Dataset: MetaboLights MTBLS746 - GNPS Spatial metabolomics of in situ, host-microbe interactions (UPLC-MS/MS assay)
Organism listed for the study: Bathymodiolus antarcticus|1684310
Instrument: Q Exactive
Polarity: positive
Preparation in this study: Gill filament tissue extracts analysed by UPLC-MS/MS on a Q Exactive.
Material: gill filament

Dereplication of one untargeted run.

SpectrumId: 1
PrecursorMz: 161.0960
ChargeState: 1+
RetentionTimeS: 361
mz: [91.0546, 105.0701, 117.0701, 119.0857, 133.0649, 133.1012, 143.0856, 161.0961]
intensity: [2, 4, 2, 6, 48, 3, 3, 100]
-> Ion formula C11H13O+; adduct and structure open. Estimated probability 1.00.
Fragment ions: 91.0546 C7H7+ loss of C4H6O; 105.0701 C8H9+ loss of C3H4O; 117.0701 C9H9+ loss of C2H4O; 119.0857 C9H11+ loss of C2H2O; 133.0649 C9H9O+ loss of C2H4; 133.1012 C10H13+ loss of CO; 143.0856 C11H11+ loss of H2O; 161.0961 precursor

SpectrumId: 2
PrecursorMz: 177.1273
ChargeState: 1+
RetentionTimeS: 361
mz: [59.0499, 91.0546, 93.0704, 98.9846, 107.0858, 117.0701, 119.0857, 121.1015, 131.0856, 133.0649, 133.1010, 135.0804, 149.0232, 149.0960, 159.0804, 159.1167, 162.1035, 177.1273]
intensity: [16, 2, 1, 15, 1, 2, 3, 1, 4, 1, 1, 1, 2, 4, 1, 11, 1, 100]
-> Ion formula C12H17O+; adduct and structure open. Estimated probability 0.98.
Fragment ions: 59.0499 C3H7O+; 91.0546 C7H7+ loss of C5H10O; 107.0858 C8H11+ loss of C4H6O; 117.0701 C9H9+ loss of C3H8O; 119.0857 C9H11+ loss of C3H6O; 131.0856 C10H11+ loss of C2H6O; 135.0804 C9H11O+ loss of C3H6; 149.0960 C10H13O+ loss of C2H4; 159.1167 C12H15+ loss of H2O; 177.1273 precursor

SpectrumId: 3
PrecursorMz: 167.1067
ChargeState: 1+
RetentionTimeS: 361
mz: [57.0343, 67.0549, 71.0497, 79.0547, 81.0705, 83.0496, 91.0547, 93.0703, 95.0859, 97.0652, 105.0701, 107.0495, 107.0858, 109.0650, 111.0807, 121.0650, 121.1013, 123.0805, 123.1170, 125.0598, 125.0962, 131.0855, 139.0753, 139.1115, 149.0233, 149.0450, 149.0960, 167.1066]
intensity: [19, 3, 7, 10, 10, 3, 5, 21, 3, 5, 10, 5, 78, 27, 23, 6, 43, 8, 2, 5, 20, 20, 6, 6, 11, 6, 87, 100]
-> Ion formula C10H15O2+; adduct and structure open. Estimated probability 1.00.
Fragment ions: 57.0343 C3H5O+; 67.0549 C5H7+; 71.0497 C4H7O+ loss of C6H8O; 79.0547 C6H7+ loss of C4H8O2; 81.0705 C6H9+ loss of C4H6O2; 91.0547 C7H7+ loss of C3H8O2; 93.0703 C7H9+ loss of C3H6O2; 97.0652 C6H9O+ loss of C4H6O; 105.0701 C8H9+ loss of C2H6O2; 107.0495 C7H7O+ loss of C3H8O; 107.0858 C8H11+ loss of C2H4O2; 109.0650 C7H9O+ loss of C3H6O; 111.0807 C7H11O+ loss of C3H4O; 121.0650 C8H9O+ loss of C2H6O; 123.0805 C8H11O+ loss of C2H4O; 125.0598 C7H9O2+ loss of C3H6; 125.0962 C8H13O+ loss of C2H2O; 131.0855 C10H11+ loss of 2 H2O; 139.0753 C8H11O2+ loss of C2H4; 139.1115 C9H15O+ loss of CO; 149.0960 C10H13O+ loss of H2O; 167.1066 precursor

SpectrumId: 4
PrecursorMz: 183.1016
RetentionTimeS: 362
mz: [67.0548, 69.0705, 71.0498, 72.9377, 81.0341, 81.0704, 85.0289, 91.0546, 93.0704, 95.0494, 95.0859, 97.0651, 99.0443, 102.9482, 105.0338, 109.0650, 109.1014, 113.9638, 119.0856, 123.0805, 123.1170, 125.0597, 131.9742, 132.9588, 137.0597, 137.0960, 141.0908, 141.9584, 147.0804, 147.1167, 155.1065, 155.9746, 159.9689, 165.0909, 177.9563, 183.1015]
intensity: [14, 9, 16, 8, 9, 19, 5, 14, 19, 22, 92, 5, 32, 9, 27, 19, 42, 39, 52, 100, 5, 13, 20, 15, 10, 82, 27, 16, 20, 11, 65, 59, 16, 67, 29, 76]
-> No confident match or formula.

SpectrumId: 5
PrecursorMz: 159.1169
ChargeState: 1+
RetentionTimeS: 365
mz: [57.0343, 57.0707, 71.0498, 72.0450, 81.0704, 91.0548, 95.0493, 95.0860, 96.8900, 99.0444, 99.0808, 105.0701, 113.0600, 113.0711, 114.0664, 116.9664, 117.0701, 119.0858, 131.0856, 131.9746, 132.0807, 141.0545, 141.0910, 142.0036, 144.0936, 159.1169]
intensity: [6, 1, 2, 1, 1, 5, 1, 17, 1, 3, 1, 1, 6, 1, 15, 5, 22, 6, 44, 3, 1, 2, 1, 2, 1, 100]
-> Ion formula C12H15+; adduct and structure open. Estimated probability 0.97.
Fragment ions: 91.0548 C7H7+ loss of C5H8; 95.0860 C7H11+ loss of C5H4; 117.0701 C9H9+ loss of C3H6; 119.0858 C9H11+ loss of C3H4; 131.0856 C10H11+ loss of C2H4; 159.1169 precursor

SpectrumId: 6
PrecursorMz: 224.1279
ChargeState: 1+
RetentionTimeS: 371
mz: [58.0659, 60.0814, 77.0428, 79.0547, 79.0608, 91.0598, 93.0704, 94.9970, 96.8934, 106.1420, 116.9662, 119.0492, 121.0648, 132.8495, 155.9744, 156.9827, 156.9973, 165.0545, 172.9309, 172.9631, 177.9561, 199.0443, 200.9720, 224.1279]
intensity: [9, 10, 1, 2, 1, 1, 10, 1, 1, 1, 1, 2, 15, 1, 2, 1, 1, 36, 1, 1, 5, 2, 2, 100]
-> Ion formula C12H18NO3+; adduct and structure open. Estimated probability 1.00.
Fragment ions: 58.0659 C3H8N+; 60.0814 C3H10N+; 79.0547 C6H7+; 93.0704 C7H9+; 119.0492 C8H7O+; 121.0648 C8H9O+; 165.0545 C9H9O3+ loss of C3H9N; 224.1279 precursor

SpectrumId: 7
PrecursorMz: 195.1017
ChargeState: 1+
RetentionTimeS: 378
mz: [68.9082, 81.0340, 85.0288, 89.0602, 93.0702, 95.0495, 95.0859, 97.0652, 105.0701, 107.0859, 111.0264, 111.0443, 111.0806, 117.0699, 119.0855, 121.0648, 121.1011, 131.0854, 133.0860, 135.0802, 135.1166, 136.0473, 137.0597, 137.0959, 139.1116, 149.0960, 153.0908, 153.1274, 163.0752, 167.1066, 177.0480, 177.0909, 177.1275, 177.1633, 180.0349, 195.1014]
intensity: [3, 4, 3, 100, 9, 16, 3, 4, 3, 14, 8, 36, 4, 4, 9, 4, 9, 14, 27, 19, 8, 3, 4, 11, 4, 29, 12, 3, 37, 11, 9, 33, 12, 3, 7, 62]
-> Ion C11H15O3+, likely [M+H]+ of C11H14O3; structure open. Estimated probability 0.92.
Fragment ions: 81.0340 C5H5O+; 93.0702 C7H9+; 95.0495 C6H7O+; 107.0859 C8H11+ loss of C3H4O3; 111.0443 C6H7O2+ loss of C5H8O; 119.0855 C9H11+ loss of C2H4O3; 131.0854 C10H11+ loss of CH2O2 + H2O; 135.0802 C9H11O+ loss of C2H4O2; 137.0959 C9H13O+ loss of C2H2O2; 149.0960 C10H13O+ loss of CH2O2; 153.0908 C9H13O2+ loss of C2H2O; 163.0752 C10H11O2+ loss of CH4O; 167.1066 C10H15O2+ loss of CO; 177.0909 C11H13O2+ loss of H2O; 195.1014 precursor

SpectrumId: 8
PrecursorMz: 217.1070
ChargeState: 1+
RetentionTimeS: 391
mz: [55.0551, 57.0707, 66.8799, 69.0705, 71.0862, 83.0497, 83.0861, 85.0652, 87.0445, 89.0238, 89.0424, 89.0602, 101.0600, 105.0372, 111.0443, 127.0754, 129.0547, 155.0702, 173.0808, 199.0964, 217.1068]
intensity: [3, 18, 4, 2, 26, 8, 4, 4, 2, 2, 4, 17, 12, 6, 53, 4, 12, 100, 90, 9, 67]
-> Ion formula C10H17O5+; adduct and structure open. Estimated probability 0.99.
Fragment ions: 57.0707 C4H9+; 71.0862 C5H11+; 83.0497 C5H7O+; 83.0861 C6H11+; 89.0602 C4H9O2+; 101.0600 C5H9O2+; 111.0443 C6H7O2+; 129.0547 C6H9O3+ loss of C4H8O2; 155.0702 C8H11O3+ loss of C2H6O2; 173.0808 C8H13O4+ loss of C2H4O; 199.0964 C10H15O4+ loss of H2O; 217.1068 precursor

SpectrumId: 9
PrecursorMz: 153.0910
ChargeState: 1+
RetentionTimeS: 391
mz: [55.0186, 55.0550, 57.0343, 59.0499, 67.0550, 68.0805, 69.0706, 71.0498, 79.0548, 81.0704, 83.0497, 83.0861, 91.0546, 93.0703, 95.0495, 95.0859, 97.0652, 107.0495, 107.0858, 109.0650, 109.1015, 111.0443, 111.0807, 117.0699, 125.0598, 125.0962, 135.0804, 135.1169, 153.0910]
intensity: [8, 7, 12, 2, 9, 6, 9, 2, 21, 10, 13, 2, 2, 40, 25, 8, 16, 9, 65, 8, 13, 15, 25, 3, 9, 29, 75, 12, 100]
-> Ion C9H13O2+, likely [M+H]+ of C9H12O2; structure open. Estimated probability 0.76.
Fragment ions: 55.0186 C3H3O+ loss of C6H10O; 55.0550 C4H7+ loss of C5H6O2; 57.0343 C3H5O+ loss of C6H8O; 67.0550 C5H7+ loss of C4H6O2; 69.0706 C5H9+ loss of C4H4O2; 79.0548 C6H7+ loss of C3H6O2; 81.0704 C6H9+ loss of C3H4O2; 83.0497 C5H7O+ loss of C4H6O; 93.0703 C7H9+ loss of C2H4O2; 95.0495 C6H7O+ loss of C3H6O; 95.0859 C7H11+ loss of C2H2O2; 97.0652 C6H9O+ loss of C3H4O; 107.0495 C7H7O+ loss of C2H6O; 107.0858 C8H11+ loss of CH2O2; 109.0650 C7H9O+ loss of C2H4O; 109.1015 C8H13+ loss of CO2; 111.0443 C6H7O2+ loss of C3H6; 111.0807 C7H11O+ loss of C2H2O; 125.0598 C7H9O2+ loss of C2H4; 125.0962 C8H13O+ loss of CO; 135.0804 C9H11O+ loss of H2O; 153.0910 precursor

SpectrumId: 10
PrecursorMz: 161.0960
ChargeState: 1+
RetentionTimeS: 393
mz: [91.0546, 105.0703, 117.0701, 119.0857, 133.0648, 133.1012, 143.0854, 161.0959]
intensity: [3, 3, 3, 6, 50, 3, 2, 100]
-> Ion formula C11H13O+; adduct and structure open. Estimated probability 1.00.
Fragment ions: 91.0546 C7H7+ loss of C4H6O; 105.0703 C8H9+ loss of C3H4O; 117.0701 C9H9+ loss of C2H4O; 119.0857 C9H11+ loss of C2H2O; 133.0648 C9H9O+ loss of C2H4; 133.1012 C10H13+ loss of CO; 161.0959 precursor

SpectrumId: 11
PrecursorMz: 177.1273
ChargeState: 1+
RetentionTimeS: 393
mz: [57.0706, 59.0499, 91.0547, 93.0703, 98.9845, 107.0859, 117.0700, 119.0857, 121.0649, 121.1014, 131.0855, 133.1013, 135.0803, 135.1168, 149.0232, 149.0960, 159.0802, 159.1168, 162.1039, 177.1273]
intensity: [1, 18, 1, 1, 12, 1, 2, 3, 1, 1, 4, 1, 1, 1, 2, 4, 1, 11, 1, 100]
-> Ion formula C12H17O+; adduct and structure open. Estimated probability 0.98.
Fragment ions: 59.0499 C3H7O+; 91.0547 C7H7+ loss of C5H10O; 107.0859 C8H11+ loss of C4H6O; 117.0700 C9H9+ loss of C3H8O; 119.0857 C9H11+ loss of C3H6O; 131.0855 C10H11+ loss of C2H6O; 133.1013 C10H13+ loss of C2H4O; 135.0803 C9H11O+ loss of C3H6; 149.0960 C10H13O+ loss of C2H4; 159.1168 C12H15+ loss of H2O; 177.1273 precursor

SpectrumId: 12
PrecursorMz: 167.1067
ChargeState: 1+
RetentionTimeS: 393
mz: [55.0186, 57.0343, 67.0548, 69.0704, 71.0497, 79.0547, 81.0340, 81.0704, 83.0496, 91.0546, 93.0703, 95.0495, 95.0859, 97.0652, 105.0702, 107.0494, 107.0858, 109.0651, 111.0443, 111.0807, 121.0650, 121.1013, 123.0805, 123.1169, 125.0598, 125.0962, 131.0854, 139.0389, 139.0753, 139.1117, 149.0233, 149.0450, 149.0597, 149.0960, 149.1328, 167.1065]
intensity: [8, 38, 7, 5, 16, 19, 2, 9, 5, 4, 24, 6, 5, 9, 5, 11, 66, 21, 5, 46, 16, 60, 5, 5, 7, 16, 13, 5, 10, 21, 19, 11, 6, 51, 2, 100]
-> Ion formula C10H15O2+; adduct and structure open. Estimated probability 1.00.
Fragment ions: 55.0186 C3H3O+; 57.0343 C3H5O+; 67.0548 C5H7+; 69.0704 C5H9+ loss of C5H6O2; 71.0497 C4H7O+ loss of C6H8O; 79.0547 C6H7+ loss of C4H8O2; 81.0704 C6H9+ loss of C4H6O2; 83.0496 C5H7O+ loss of C5H8O; 91.0546 C7H7+ loss of C3H8O2; 93.0703 C7H9+ loss of C3H6O2; 95.0495 C6H7O+ loss of C4H8O; 95.0859 C7H11+ loss of C3H4O2; 97.0652 C6H9O+ loss of C4H6O; 105.0702 C8H9+ loss of C2H6O2; 107.0494 C7H7O+ loss of C3H8O; 107.0858 C8H11+ loss of C2H4O2; 109.0651 C7H9O+ loss of C3H6O; 111.0443 C6H7O2+ loss of C4H8; 111.0807 C7H11O+ loss of C3H4O; 121.0650 C8H9O+ loss of C2H6O; 123.0805 C8H11O+ loss of C2H4O; 123.1169 C9H15+ loss of CO2; 125.0598 C7H9O2+ loss of C3H6; 125.0962 C8H13O+ loss of C2H2O; 131.0854 C10H11+ loss of 2 H2O; 139.0753 C8H11O2+ loss of C2H4; 139.1117 C9H15O+ loss of CO; 149.0960 C10H13O+ loss of H2O; 167.1065 precursor

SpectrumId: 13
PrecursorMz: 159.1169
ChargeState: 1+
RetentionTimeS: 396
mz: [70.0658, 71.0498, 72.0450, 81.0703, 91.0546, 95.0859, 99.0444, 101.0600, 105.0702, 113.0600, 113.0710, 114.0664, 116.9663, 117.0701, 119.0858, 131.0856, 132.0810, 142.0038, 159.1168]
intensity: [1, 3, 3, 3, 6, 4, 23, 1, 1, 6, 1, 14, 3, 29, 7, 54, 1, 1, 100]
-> Ion formula C12H15+; adduct and structure open. Estimated probability 0.97.
Fragment ions: 81.0703 C6H9+ loss of C6H6; 91.0546 C7H7+ loss of C5H8; 95.0859 C7H11+ loss of C5H4; 117.0701 C9H9+ loss of C3H6; 119.0858 C9H11+ loss of C3H4; 131.0856 C10H11+ loss of C2H4; 159.1168 precursor

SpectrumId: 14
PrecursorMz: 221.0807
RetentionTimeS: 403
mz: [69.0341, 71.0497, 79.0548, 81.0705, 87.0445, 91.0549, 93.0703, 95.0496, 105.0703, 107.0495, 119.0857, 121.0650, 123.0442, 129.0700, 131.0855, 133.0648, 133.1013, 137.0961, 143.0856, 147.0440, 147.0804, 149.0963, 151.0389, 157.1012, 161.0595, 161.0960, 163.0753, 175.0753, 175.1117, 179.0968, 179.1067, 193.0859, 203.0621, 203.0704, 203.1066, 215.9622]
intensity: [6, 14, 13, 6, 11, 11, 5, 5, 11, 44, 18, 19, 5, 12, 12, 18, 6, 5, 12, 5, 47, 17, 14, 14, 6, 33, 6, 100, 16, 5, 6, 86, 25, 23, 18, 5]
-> Not annotated.

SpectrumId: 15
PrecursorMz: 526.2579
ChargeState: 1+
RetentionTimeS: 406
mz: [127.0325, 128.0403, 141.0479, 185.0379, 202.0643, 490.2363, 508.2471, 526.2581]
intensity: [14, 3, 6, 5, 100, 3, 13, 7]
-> Unassigned.

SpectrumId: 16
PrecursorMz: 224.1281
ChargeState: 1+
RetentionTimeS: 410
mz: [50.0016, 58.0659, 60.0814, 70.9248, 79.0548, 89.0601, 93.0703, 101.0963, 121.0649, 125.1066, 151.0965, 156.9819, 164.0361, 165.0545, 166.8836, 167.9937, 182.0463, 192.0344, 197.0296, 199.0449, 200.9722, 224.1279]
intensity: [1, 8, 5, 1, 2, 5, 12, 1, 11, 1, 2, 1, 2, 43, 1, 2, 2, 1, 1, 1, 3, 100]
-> Ion formula C12H18NO3+; adduct and structure open. Estimated probability 1.00.
Fragment ions: 58.0659 C3H8N+; 60.0814 C3H10N+; 79.0548 C6H7+; 93.0703 C7H9+; 121.0649 C8H9O+; 165.0545 C9H9O3+ loss of C3H9N; 224.1279 precursor

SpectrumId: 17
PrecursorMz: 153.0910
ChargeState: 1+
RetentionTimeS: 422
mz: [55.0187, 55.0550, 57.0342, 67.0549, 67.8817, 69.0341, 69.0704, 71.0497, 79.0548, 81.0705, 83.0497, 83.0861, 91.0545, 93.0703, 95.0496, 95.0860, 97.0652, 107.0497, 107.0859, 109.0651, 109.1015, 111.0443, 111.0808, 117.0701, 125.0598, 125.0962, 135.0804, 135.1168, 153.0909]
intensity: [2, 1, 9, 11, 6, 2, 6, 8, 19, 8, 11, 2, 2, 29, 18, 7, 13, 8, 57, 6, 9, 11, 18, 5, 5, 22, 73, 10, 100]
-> Ion C9H13O2+, likely [M+H]+ of C9H12O2; structure open. Estimated probability 0.75.
Fragment ions: 57.0342 C3H5O+ loss of C6H8O; 67.0549 C5H7+ loss of C4H6O2; 69.0704 C5H9+ loss of C4H4O2; 71.0497 C4H7O+ loss of C5H6O; 79.0548 C6H7+ loss of C3H6O2; 81.0705 C6H9+ loss of C3H4O2; 83.0497 C5H7O+ loss of C4H6O; 93.0703 C7H9+ loss of C2H4O2; 95.0496 C6H7O+ loss of C3H6O; 95.0860 C7H11+ loss of C2H2O2; 97.0652 C6H9O+ loss of C3H4O; 107.0497 C7H7O+ loss of C2H6O; 107.0859 C8H11+ loss of CH2O2; 109.0651 C7H9O+ loss of C2H4O; 109.1015 C8H13+ loss of CO2; 111.0443 C6H7O2+ loss of C3H6; 111.0808 C7H11O+ loss of C2H2O; 117.0701 C9H9+ loss of 2 H2O; 125.0598 C7H9O2+ loss of C2H4; 125.0962 C8H13O+ loss of CO; 135.0804 C9H11O+ loss of H2O; 153.0909 precursor

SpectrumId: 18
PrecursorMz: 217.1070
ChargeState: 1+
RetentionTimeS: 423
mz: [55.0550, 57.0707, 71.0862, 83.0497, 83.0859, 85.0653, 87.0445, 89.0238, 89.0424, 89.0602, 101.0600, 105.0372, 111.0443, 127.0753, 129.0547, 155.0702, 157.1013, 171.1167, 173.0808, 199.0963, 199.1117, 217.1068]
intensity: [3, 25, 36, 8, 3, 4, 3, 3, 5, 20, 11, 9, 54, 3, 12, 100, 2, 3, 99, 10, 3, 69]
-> Ion formula C10H17O5+; adduct and structure open. Estimated probability 0.99.
Fragment ions: 57.0707 C4H9+; 71.0862 C5H11+; 83.0497 C5H7O+; 89.0602 C4H9O2+; 101.0600 C5H9O2+; 111.0443 C6H7O2+; 129.0547 C6H9O3+ loss of C4H8O2; 155.0702 C8H11O3+ loss of C2H6O2; 173.0808 C8H13O4+ loss of C2H4O; 199.0963 C10H15O4+ loss of H2O; 217.1068 precursor
